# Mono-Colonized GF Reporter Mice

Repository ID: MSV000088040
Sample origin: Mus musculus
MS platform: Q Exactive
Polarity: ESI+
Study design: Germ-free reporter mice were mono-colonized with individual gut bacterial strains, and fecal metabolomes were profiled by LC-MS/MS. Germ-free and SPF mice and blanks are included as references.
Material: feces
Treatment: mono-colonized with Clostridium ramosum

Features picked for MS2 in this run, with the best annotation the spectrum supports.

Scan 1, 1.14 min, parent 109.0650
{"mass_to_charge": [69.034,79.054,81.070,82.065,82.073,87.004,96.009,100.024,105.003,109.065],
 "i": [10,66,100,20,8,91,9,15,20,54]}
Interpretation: The ion is C7H9O+. Another ion of the same compound would help confirm this. (p = 0.98).
Assigned peaks: 69.034: C4H5O+ (C3H4 lost); 79.054: C6H7+ (CH2O lost); 81.070: C6H9+ (CO lost); 109.065: C7H9O+ precursor

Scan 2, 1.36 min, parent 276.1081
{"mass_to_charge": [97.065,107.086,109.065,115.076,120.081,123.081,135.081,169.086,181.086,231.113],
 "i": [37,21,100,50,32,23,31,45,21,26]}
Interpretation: The ion is C11H18NO7+. (p = 0.99).
Assigned peaks: 97.065: C6H9O+; 107.086: C8H11+; 109.065: C7H9O+; 115.076: C6H11O2+; 135.081: C9H11O+; 169.086: C9H13O3+; 181.086: C10H13O3+ (CH5NO4 lost)

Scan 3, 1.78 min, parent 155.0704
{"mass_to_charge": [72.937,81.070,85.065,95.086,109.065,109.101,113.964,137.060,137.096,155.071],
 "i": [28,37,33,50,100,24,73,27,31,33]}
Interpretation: The ion is C8H11O3+. Possibly formed in the source. (p = 1.00).
Assigned peaks: 81.070: C6H9+ (C2H2O3 lost); 85.065: C5H9O+ (C3H2O2 lost); 109.065: C7H9O+ (CH2O2 lost); 137.060: C8H9O2+ (H2O lost); 155.071: C8H11O3+ precursor

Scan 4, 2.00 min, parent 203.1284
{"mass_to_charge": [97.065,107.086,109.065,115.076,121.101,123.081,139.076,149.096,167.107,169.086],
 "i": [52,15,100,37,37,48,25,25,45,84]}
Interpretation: Ion C10H19O4+, likely [M+H]+ of C10H18O4; structure open. (p = 0.87).
Assigned peaks: 97.065: C6H9O+; 107.086: C8H11+ (C2H8O4 lost); 109.065: C7H9O+ (C3H10O3 lost); 115.076: C6H11O2+ (C4H8O2 lost); 139.076: C8H11O2+ (C2H8O2 lost); 149.096: C10H13O+ (3 H2O lost); 167.107: C10H15O2+ (2 H2O lost); 169.086: C9H13O3+ (CH6O lost)

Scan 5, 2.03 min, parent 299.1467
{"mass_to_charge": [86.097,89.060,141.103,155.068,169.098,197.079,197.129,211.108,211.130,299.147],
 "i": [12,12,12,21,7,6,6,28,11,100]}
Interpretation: C11H19N6O4+ fits the precursor and fragments; [M+H]+ of C11H18N6O4. Structure not assigned.
Assigned peaks: 86.097: C5H12N+; 89.060: C4H9O2+; 141.103: C7H13N2O+; 169.098: C8H13N2O2+; 197.079: C6H9N6O2+; 211.130: C8H15N6O+ (C3H4O3 lost); 299.147: C11H19N6O4+ precursor

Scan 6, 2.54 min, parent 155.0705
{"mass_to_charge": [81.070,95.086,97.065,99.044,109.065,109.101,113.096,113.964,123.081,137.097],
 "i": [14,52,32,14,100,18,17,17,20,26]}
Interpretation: The ion is C8H11O3+. (p = 1.00).
Assigned peaks: 81.070: C6H9+ (C2H2O3 lost); 97.065: C6H9O+ (C2H2O2 lost); 99.044: C5H7O2+ (C3H4O lost); 109.065: C7H9O+ (CH2O2 lost)

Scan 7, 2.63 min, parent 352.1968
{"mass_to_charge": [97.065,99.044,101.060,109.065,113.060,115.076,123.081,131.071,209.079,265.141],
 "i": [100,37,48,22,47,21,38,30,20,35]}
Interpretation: Ion C15H30NO8+, likely [M+NH4]+ of C15H26O8; structure open. (p = 0.90).
Assigned peaks: 97.065: C6H9O+; 99.044: C5H7O2+; 101.060: C5H9O2+; 109.065: C7H9O+; 113.060: C6H9O2+; 115.076: C6H11O2+; 131.071: C6H11O3+

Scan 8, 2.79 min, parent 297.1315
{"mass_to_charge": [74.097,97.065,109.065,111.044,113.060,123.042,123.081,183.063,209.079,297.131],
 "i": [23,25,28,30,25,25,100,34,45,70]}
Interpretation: The ion is C13H22NaO6+. Another ion of the same compound would help confirm this. (p = 0.96).
Assigned peaks: 97.065: C6H9O+; 109.065: C7H9O+; 111.044: C6H7O2+; 113.060: C6H9O2+; 123.042: C5H8NaO2+; 183.063: C7H12NaO4+; 209.079: C9H14NaO4+ (C4H8O2 lost); 297.131: C13H22NaO6+ precursor

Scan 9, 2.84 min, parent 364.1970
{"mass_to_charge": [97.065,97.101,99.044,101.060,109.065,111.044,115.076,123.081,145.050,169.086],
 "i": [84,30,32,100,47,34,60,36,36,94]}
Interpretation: The ion is C16H30NO8+. Another ion of the same compound would help confirm this. (p = 0.96).
Assigned peaks: 97.065: C6H9O+; 97.101: C7H13+; 99.044: C5H7O2+; 101.060: C5H9O2+; 109.065: C7H9O+; 111.044: C6H7O2+; 115.076: C6H11O2+; 145.050: C6H9O4+; 169.086: C9H13O3+

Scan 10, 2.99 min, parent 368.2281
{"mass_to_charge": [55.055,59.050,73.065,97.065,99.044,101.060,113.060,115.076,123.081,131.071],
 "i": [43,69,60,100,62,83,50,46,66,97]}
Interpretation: Ion C16H34NO8+, likely [M+NH4]+ of C16H30O8; structure open. (p = 0.98).
Assigned peaks: 55.055: C4H7+; 59.050: C3H7O+; 73.065: C4H9O+; 97.065: C6H9O+; 99.044: C5H7O2+; 101.060: C5H9O2+; 113.060: C6H9O2+; 115.076: C6H11O2+; 131.071: C6H11O3+

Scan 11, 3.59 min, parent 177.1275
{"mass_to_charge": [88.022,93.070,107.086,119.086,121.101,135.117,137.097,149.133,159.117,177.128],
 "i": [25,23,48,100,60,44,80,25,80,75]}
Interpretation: The ion is C12H17O+. (p = 1.00).
Assigned peaks: 93.070: C7H9+ (C5H8O lost); 107.086: C8H11+ (C4H6O lost); 119.086: C9H11+ (C3H6O lost); 135.117: C10H15+ (C2H2O lost); 149.133: C11H17+ (CO lost); 159.117: C12H15+ (H2O lost); 177.128: C12H17O+ precursor

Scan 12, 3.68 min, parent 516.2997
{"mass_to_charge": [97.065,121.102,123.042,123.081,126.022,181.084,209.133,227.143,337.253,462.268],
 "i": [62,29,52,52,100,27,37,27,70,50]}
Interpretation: Taurocholic acid, CC(CCC(=O)NCCS(=O)(=O)O)C1CCC2C3C(O)CC4CC(O)CCC4(C)C3CC(O)C12C or a close isomer (C26H45NO7S, [M+H]+). Class: Steroids and steroid derivatives. (p = 0.93).
Ranked candidates for C26H45NO7S [M+H]+: 0.44 Taurocholic acid, CC(CCC(=O)NCCS(=O)(=O)O)C1CCC2C3C(O)CC4CC(O)CCC4(C)C3CC(O)C12C; 0.13 CC(CCC(=O)NCCS(=O)(=O)O)C1CCC2C3(O)CCC4CC(O)CCC4(C)C3CC(O)C12C; 0.05 taurohyocholic acid, CC(CCC(=O)NCCS(=O)(=O)O)C1CCC2C3C(O)C(O)C4CC(O)CCC4(C)C3CCC12C; 0.04 CC(CCC(=O)NCCS(=O)(=O)O)C1CCC2C3CC(O)C4CC(O)CCC4(C)C3CC(O)C12C; 0.03 CC(CCC(=O)NCCS(=O)(=O)O)C1CCC2(O)C3C(O)CC4CC(O)CCC4(C)C3CCC12C; 0.31 not listed
Assigned peaks: 97.065: C6H9O+; 126.022: C2H8NO3S+; 209.133: C16H17+; 227.143: C16H19O+; 337.253: C24H33O+; 462.268: C26H40NO4S+ (3 H2O lost)

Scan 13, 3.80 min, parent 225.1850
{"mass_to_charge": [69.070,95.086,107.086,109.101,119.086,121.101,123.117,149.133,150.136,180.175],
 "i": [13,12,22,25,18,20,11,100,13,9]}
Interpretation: Ion C14H25O2+, likely [M+H]+ of C14H24O2; structure open. (p = 0.90).
Assigned peaks: 69.070: C5H9+; 95.086: C7H11+; 107.086: C8H11+; 109.101: C8H13+; 119.086: C9H11+; 123.117: C9H15+; 149.133: C11H17+ (C3H8O2 lost)

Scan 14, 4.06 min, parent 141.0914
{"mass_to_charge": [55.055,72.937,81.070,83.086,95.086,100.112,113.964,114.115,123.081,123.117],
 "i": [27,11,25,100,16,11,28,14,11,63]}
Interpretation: The ion is C8H13O2+. (p = 0.98).
Assigned peaks: 55.055: C4H7+ (C4H6O2 lost); 81.070: C6H9+ (C2H4O2 lost); 83.086: C6H11+ (C2H2O2 lost); 95.086: C7H11+ (CH2O2 lost)

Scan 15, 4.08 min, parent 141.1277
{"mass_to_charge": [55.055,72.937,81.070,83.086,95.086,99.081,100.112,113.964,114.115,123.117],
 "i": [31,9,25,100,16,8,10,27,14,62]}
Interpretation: Ion C9H17O+, likely [M+H]+ of C9H16O; structure open. (p = 0.93).
Assigned peaks: 55.055: C4H7+ (C5H10O lost); 81.070: C6H9+ (C3H8O lost); 83.086: C6H11+ (C3H6O lost); 95.086: C7H11+ (C2H6O lost); 99.081: C6H11O+ (C3H6 lost); 123.117: C9H15+ (H2O lost)

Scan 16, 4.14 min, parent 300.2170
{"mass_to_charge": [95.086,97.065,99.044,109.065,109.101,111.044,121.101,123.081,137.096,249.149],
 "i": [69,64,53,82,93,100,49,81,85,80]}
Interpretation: Tentative composition C16H30NO4+. (p = 0.79).
Assigned peaks: 95.086: C7H11+; 97.065: C6H9O+; 99.044: C5H7O2+; 109.065: C7H9O+; 109.101: C8H13+; 111.044: C6H7O2+

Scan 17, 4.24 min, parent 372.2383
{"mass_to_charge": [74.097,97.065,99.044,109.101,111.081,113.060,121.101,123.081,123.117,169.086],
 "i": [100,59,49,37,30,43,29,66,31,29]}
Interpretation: The ion is C19H34NO6+. (p = 0.97).
Assigned peaks: 97.065: C6H9O+; 99.044: C5H7O2+; 109.101: C8H13+; 111.081: C7H11O+; 113.060: C6H9O2+; 123.117: C9H15+; 169.086: C9H13O3+

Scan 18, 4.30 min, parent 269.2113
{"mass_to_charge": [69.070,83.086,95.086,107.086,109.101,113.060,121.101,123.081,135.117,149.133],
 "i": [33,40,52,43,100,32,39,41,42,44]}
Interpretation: The ion is C16H29O3+. (p = 0.99).
Assigned peaks: 69.070: C5H9+; 83.086: C6H11+; 95.086: C7H11+; 107.086: C8H11+; 109.101: C8H13+; 113.060: C6H9O2+; 135.117: C10H15+; 149.133: C11H17+

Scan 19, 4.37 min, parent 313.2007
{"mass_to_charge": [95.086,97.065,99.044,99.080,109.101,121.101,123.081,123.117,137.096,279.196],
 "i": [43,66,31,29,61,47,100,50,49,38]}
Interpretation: The ion is C17H29O5+. Another ion of the same compound would help confirm this. (p = 0.98).
Assigned peaks: 95.086: C7H11+; 97.065: C6H9O+; 99.044: C5H7O2+; 99.080: C6H11O+; 109.101: C8H13+; 123.117: C9H15+

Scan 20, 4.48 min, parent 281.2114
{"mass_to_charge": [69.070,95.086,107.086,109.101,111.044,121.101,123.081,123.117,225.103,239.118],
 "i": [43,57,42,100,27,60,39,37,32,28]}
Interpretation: The ion is C17H29O3+. (p = 1.00).
Assigned peaks: 69.070: C5H9+; 95.086: C7H11+; 107.086: C8H11+; 109.101: C8H13+; 111.044: C6H7O2+; 123.117: C9H15+

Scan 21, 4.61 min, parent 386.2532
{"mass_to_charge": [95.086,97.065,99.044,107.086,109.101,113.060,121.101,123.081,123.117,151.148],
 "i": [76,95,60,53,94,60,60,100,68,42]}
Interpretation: Tentative composition C20H36NO6+. (p = 0.72).
Assigned peaks: 95.086: C7H11+; 97.065: C6H9O+; 99.044: C5H7O2+; 107.086: C8H11+; 109.101: C8H13+; 113.060: C6H9O2+; 123.117: C9H15+; 151.148: C11H19+

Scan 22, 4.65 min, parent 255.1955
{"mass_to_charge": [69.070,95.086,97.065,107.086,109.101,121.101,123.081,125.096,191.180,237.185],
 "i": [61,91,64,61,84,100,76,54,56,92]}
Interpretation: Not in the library, but it fragments like 1-methyl-4-(6-methylhept-5-en-2-yl)-2,3-dioxabicyclo[2.2.2]oct-5-ene (CC(C)=CCCC(C)C12C=CC(C)(CC1)OO2) offset by +18.0106 = +H2O. That gives C15H27O3+. The formula is firmer than the structure.
Assigned peaks: 69.070: C5H9+; 95.086: C7H11+; 97.065: C6H9O+; 107.086: C8H11+; 109.101: C8H13+; 125.096: C8H13O+; 191.180: C14H23+ (CH2O2 + H2O lost); 237.185: C15H25O2+ (H2O lost)

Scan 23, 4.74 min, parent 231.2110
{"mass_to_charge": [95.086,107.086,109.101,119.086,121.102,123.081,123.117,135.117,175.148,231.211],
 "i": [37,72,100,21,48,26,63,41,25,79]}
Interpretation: The ion is C17H27+. (p = 1.00).
Ranked candidates for C17H28O [M+H-H2O]+: 0.10 OC1(C2CCC3CCCCC3C2)C2CCCCC21; 0.05 8-(cyclohepten-1-yl)spiro[4.5]decan-8-ol, OC1(C2=CCCCCC2)CCC2(CCCC2)CC1; 0.04 di(cycloocten-1-yl)methanol, OC(C1=CCCCCCC1)C1=CCCCCCC1; 0.81 not listed
Assigned peaks: 95.086: C7H11+; 107.086: C8H11+; 109.101: C8H13+; 119.086: C9H11+; 123.117: C9H15+; 135.117: C10H15+ (C7H12 lost); 175.148: C13H19+ (C4H8 lost); 231.211: C17H27+ precursor

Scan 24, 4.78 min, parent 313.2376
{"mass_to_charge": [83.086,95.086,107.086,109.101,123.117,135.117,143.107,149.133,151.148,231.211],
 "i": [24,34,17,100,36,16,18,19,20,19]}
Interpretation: Level 3: related to the [M+H]+ ion of Nephrosteranic acid, CCCCCCCCCCCC1OC(=O)C(C)C1C(=O)O, with +CH2 (+14.0157 Da). Likely C18H32O4, observed as [M+H]+. The scaffold is a hypothesis.
Assigned peaks: 83.086: C6H11+; 95.086: C7H11+; 107.086: C8H11+; 109.101: C8H13+; 123.117: C9H15+; 135.117: C10H15+; 149.133: C11H17+; 151.148: C11H19+; 231.211: C17H27+ (CH6O4 lost)

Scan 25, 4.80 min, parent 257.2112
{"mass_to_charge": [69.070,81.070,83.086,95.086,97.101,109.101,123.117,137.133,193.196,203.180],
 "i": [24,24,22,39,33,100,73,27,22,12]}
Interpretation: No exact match. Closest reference: FA 13:1;O2 ([M+H-H2O]+ 227.1642), shifted by +30.0470 (+C2H6). Ion formula C15H29O3+. The link is tentative.
Assigned peaks: 69.070: C5H9+; 81.070: C6H9+; 83.086: C6H11+; 95.086: C7H11+; 97.101: C7H13+; 109.101: C8H13+; 123.117: C9H15+; 137.133: C10H17+; 193.196: C14H25+ (CH2O2 + H2O lost)

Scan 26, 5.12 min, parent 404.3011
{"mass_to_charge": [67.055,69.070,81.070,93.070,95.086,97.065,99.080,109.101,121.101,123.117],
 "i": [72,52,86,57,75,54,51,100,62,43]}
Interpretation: Ion C21H42NO6+, likely [M+NH4]+ of C21H38O6; structure open. (p = 0.99).
Assigned peaks: 67.055: C5H7+; 69.070: C5H9+; 81.070: C6H9+; 93.070: C7H9+; 95.086: C7H11+; 97.065: C6H9O+; 99.080: C6H11O+; 109.101: C8H13+; 123.117: C9H15+

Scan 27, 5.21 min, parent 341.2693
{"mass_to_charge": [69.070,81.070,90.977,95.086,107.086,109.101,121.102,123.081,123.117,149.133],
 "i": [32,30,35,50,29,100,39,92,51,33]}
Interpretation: Ion C20H37O4+, likely [M+H]+ of C20H36O4; structure open. (p = 0.85).
Assigned peaks: 69.070: C5H9+; 81.070: C6H9+; 95.086: C7H11+; 107.086: C8H11+; 109.101: C8H13+; 123.117: C9H15+; 149.133: C11H17+

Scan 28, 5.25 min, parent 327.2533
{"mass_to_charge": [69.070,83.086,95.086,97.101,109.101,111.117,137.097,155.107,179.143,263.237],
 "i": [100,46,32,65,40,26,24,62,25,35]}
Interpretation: The ion is C19H35O4+. (p = 1.00).
Assigned peaks: 69.070: C5H9+; 83.086: C6H11+; 95.086: C7H11+; 97.101: C7H13+; 109.101: C8H13+; 111.117: C8H15+; 155.107: C9H15O2+; 179.143: C12H19O+; 263.237: C18H31O+ (CH2O2 + H2O lost)

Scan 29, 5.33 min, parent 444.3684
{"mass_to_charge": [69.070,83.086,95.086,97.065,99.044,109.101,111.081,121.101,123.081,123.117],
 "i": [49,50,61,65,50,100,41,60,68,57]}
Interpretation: The ion is C25H50NO5+. (p = 0.91).
Assigned peaks: 69.070: C5H9+; 83.086: C6H11+; 95.086: C7H11+; 97.065: C6H9O+; 99.044: C5H7O2+; 109.101: C8H13+; 111.081: C7H11O+; 123.117: C9H15+

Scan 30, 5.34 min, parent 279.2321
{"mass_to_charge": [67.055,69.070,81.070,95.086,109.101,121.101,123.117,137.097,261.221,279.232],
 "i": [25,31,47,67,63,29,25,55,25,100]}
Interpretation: C18H30O2, [M+H]+: FA 18:3 or an isomer (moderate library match). Compound class: fatty acid.
Assigned peaks: 67.055: C5H7+; 69.070: C5H9+; 81.070: C6H9+; 95.086: C7H11+; 109.101: C8H13+; 123.117: C9H15+; 261.221: C18H29O+ (H2O lost); 279.232: C18H31O2+ precursor
